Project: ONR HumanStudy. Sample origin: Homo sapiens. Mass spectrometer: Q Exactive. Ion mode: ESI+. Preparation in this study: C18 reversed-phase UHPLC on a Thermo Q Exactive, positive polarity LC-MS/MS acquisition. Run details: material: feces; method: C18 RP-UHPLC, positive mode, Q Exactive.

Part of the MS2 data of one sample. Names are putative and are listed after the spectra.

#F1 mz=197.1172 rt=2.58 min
Strong	123.080 / 151.075 [C9H11O2+ (loss of C2H6O)] / 133.101 [C10H13+ (loss of CH2O2 + H2O)] / 140.047 / 105.070 [C8H9+ (loss of C3H8O3)] / 109.101 [C8H13+ (loss of C3H4O3)] / 151.112 [C10H15O+ (loss of CH2O2)] / 95.085 [C7H11+] / 107.085 [C8H11+ (loss of C3H6O3)] / 95.049 [C6H7O+]
#F2 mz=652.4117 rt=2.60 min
Strong	89.060 [C4H9O2+] / 133.086 [C6H13O3+]
Medium	87.044 [C4H7O2+] / 177.112 [C8H17O4+]
Weak	90.063
#F3 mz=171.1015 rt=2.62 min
Strong	97.101 [C7H13+ (loss of C2H2O3)] / 55.055 [C4H7+] / 83.086 [C6H11+ (loss of C3H4O3)] / 125.096 / 107.085 [C8H11+ (loss of CH2O2 + H2O)]
Medium	81.070 [C6H9+ (loss of C3H6O3)] / 79.054 [C6H7+ (loss of C3H8O3)] / 67.054 [C5H7+] / 69.070 [C5H9+] / 98.104
#F4 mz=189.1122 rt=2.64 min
Strong	125.096 / 97.101 [C7H13+ (loss of C2H4O4)] / 101.060 [C5H9O2+ (loss of C4H8O2)] / 189.112 [C9H17O4+ precursor] / 83.086 [C6H11+] / 55.055 [C4H7+] / 107.085 [C8H11+ (loss of CH6O4)]
Medium	126.099 / 98.104 / 67.055 [C5H7+]
#F5 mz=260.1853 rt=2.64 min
Strong	207.138 [C13H19O2+ (loss of 2 H2O + NH3)] / 225.148 [C13H21O3+ (loss of H2O + NH3)] / 137.096 [C9H13O+] / 175.028
Medium	208.141 / 226.152 / 189.127 [C13H17O+ (loss of H9NO3)] / 99.044 [C5H7O2+] / 71.049 [C4H7O+] / 149.096 [C10H13O+]
#F6 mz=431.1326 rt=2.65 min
Strong	431.132 [C22H23O9+ precursor] / 261.042 [C13H9O6+] / 413.123 [C22H21O8+ (loss of H2O)] / 412.118
Medium	262.044 / 99.044 [C5H7O2+] / 125.098 / 95.049 [C6H7O+] / 153.091 [C9H13O2+] / 109.065 [C7H9O+]
#F7 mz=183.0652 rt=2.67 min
Strong	123.044 [C7H7O2+ (loss of C2H4O2)] / 95.049 [C6H7O+ (loss of C3H4O3)] / 155.070 [C8H11O3+ (loss of CO)] / 140.047
Medium	123.080 / 113.964 / 124.047 / 183.065 [C9H11O4+ precursor] / 165.091 / 125.060 [C7H9O2+ (loss of C2H2O2)]
#F8 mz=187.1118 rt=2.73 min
Strong	187.112 [C13H15O+ precursor] / 145.065 [C10H9O+ (loss of C3H6)]
Medium	133.065 [C9H9O+ (loss of C4H6)] / 159.080 [C11H11O+ (loss of C2H4)] / 107.049 [C7H7O+ (loss of C6H8)]
Weak	146.068 / 163.940 / 88.021 / 55.935 / 123.945
#F9 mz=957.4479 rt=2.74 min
Strong	107.049 [C7H7O+] / 187.112 [C13H15O+] / 281.153 [C19H21O2+] / 133.065 [C9H9O+]
Medium	147.080 [C10H11O+] / 108.052 / 161.096 [C11H13O+]
Weak	282.156 / 188.115
#F10 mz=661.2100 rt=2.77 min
Strong	181.049 [C9H9O4+] / 177.055 [C10H9O3+]
Medium	151.039 [C8H7O3+] / 182.053 / 301.106 [C17H17O5+] / 209.081 [C11H13O4+] / 199.060 [C9H11O5+] / 149.060 [C9H9O2+] / 137.060 [C8H9O2+]
Weak	273.112 [C16H17O4+]
#F11 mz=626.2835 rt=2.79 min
Strong	297.147 [C19H21O3+] / 279.137 [C19H19O2+] / 298.151
Medium	115.040 [C5H7O3+] / 99.081 [C6H11O+] / 181.052 / 97.029 [C5H5O2+] / 237.091 [C16H13O2+] / 223.075 [C15H11O2+] / 280.140
#F12 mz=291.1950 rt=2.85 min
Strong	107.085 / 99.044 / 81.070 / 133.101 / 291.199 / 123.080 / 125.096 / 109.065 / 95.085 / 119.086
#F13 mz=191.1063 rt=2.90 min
Strong	73.065 [C4H9O+] / 191.107 [C12H15O2+ precursor] / 101.060 [C5H9O2+ (loss of C7H6)] / 145.101 [C11H13+ (loss of CH2O2)] / 109.065 [C7H9O+ (loss of C5H6O)] / 163.112 [C11H15O+ (loss of CO)] / 105.070 [C8H9+ (loss of C4H6O2)] / 161.060 [C10H9O2+ (loss of C2H6)] / 167.977
Medium	133.101 [C10H13+ (loss of C2H2O2)]
#F14 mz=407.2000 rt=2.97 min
Strong	407.204 [C20H32NaO7+ precursor]
Medium	125.096 / 99.044 [C5H7O2+] / 181.049 [C9H9O4+] / 389.193 [C20H30NaO6+ (loss of H2O)] / 123.081 / 109.065 [C7H9O+] / 95.049 [C6H7O+] / 107.086 [C8H11+] / 167.070 [C9H11O3+]
#F15 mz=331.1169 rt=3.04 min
Strong	253.085 [C16H13O3+ (loss of C2H6O3)] / 161.060 [C10H9O2+] / 137.060 [C8H9O2+] / 225.091 [C15H13O2+] / 285.111 [C17H17O4+ (loss of CH2O2)] / 221.060 [C15H9O2+] / 313.106 [C18H17O5+ (loss of H2O)] / 254.090
Medium	331.121 [C18H19O6+ precursor] / 109.065 [C7H9O+]
#F16 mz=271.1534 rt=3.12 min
Strong	133.101 [C10H13+] / 151.112 [C10H15O+] / 109.101 [C8H13+] / 271.153 [C14H23O5+ precursor] / 107.085 [C8H11+] / 81.070 [C6H9+] / 91.054 [C7H7+] / 67.055 [C5H7+]
Medium	253.143 [C14H21O4+ (loss of H2O)] / 105.070 [C8H9+]
#F17 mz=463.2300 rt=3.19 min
Strong	107.049 [C7H7O+] / 173.060 [C11H9O2+] / 131.049 [C9H7O+] / 187.112 [C13H15O+] / 307.168 / 463.226
Medium	147.080 [C10H11O+] / 133.065 [C9H9O+] / 349.180 [C23H25O3+] / 125.096
#F18 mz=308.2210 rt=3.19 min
Strong	308.221 [C18H30NO3+ precursor] / 290.211 [C18H28NO2+ (loss of H2O)]
Weak	291.219 / 107.049 [C7H7O+] / 99.044 [C5H7O2+] / 131.049 [C9H7O+] / 273.184 [C18H25O2+ (loss of H2O + NH3)] / 147.080 [C10H11O+] / 109.065 [C7H9O+] / 123.080
#F19 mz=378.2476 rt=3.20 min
Strong	59.050 [C3H7O+]
Medium	83.049 [C5H7O+] / 101.060 [C5H9O2+] / 125.096 / 107.049 [C7H7O+] / 99.044 [C5H7O2+] / 55.055 [C4H7+] / 107.085 [C8H11+] / 181.050 [C9H9O4+] / 109.065 [C7H9O+]
#F20 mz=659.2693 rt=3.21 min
Strong	181.049 [C9H9O4+] / 107.049 [C7H7O+]
Medium	182.053 / 199.060 [C9H11O5+]
Weak	187.112 [C13H15O+] / 133.065 [C9H9O+] / 155.070 [C8H11O3+]

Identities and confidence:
F1 (197.1172): Ion formula C11H17O3+; adduct and structure open. Estimated probability 1.00.
F2 (652.4117): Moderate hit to HO-PEG14-OH, OCCOCCOCCOCCOCCOCCOCCOCCOCCOCCOCCOCCOCCOCCO; C28H58O15 as [M+NH4]+. The formula is firmer than the structure.
F3 (171.1015): Ion formula C9H15O3+; adduct and structure open. Likely class: Lactones. Estimated probability 1.00.
F4 (189.1122): Ion formula C9H17O4+; adduct and structure open. Likely class: Fatty Acyls. May be an in-source fragment.
F5 (260.1853): Likely formula C13H22O4 ([M+NH4]+, ion C13H26NO4+). Estimated probability 0.98.
F6 (431.1326): Level 4: C22H22O9 | [M+H]+.
F7 (183.0652): Likely formula C9H10O4 ([M+H]+, ion C9H11O4+).
Chance of each structure for C9H10O4 [M+H]+: Syringaldehyde, COc1cc(C=O)cc(OC)c1O, p=0.14; 5-hydroxy-2,4-dimethoxybenzaldehyde, COc1cc(OC)c(C=O)cc1O, p=0.03; 4-hydroxy-2,5-dimethoxybenzaldehyde, COc1cc(C=O)c(OC)cc1O, p=0.03; none of these, p=0.80
F8 (187.1118): Ion formula C13H15O+; adduct and structure open. Estimated probability 0.97.
F9 (957.4479): Ion formula C50H69O18+; adduct and structure open. Estimated probability 0.93.
Chance of each structure for C25H34O9 [2M+H]+: OCC1OC(OC(CCc2ccc(O)cc2)CC(O)CCc2ccc(O)cc2)C(O)C(O)C1O, p=0.30; none of these, p=0.70
F10 (661.2100): Ion formula C32H37O15+; adduct and structure open.
F11 (626.2835): Likely formula C30H40O13 ([M+NH4]+, ion C30H44NO13+). Likely class: Lignan glycosides.
F12 (291.1950): No confident match or formula.
F13 (191.1063): Ion formula C12H15O2+; adduct and structure open. Estimated probability 1.00.
F14 (407.2000): Likely formula C20H32O7 ([M+Na]+, ion C20H32NaO7+).
F15 (331.1169): Likely formula C18H18O6 ([M+H]+, ion C18H19O6+). Estimated probability 0.97.
Chance of each structure for C18H18O6 [M+H]+: Ficusal, COc1cc(C2Oc3c(OC)cc(C=O)cc3C2CO)ccc1O, p=0.34; COc1cc(O)cc(C2Oc3c(OC)cc(C=O)cc3C2CO)c1, p=0.05; 3,4-bis(4-hydroxy-3-methoxyphenyl)oxolan-2-one, COc1cc(C2COC(=O)C2c2ccc(O)c(OC)c2)ccc1O, p=0.05; none of these, p=0.56
F16 (271.1534): Ion formula C14H23O5+; adduct and structure open.
F17 (463.2300): C25H34O8, [M+H]+: 2-[1,7-bis(4-hydroxyphenyl)heptan-3-yloxy]-6-(hydroxymethyl)oxane-3,4,5-triol or an isomer (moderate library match). OCC1OC(OC(CCCCc2ccc(O)cc2)CCc2ccc(O)cc2)C(O)C(O)C1O
F18 (308.2210): Ion formula C18H30NO3+; adduct and structure open. Estimated probability 1.00.
F19 (378.2476): Likely formula C18H32O7 ([M+NH4]+, ion C18H36NO7+).
F20 (659.2693): Ion formula C34H43O13+; adduct and structure open.
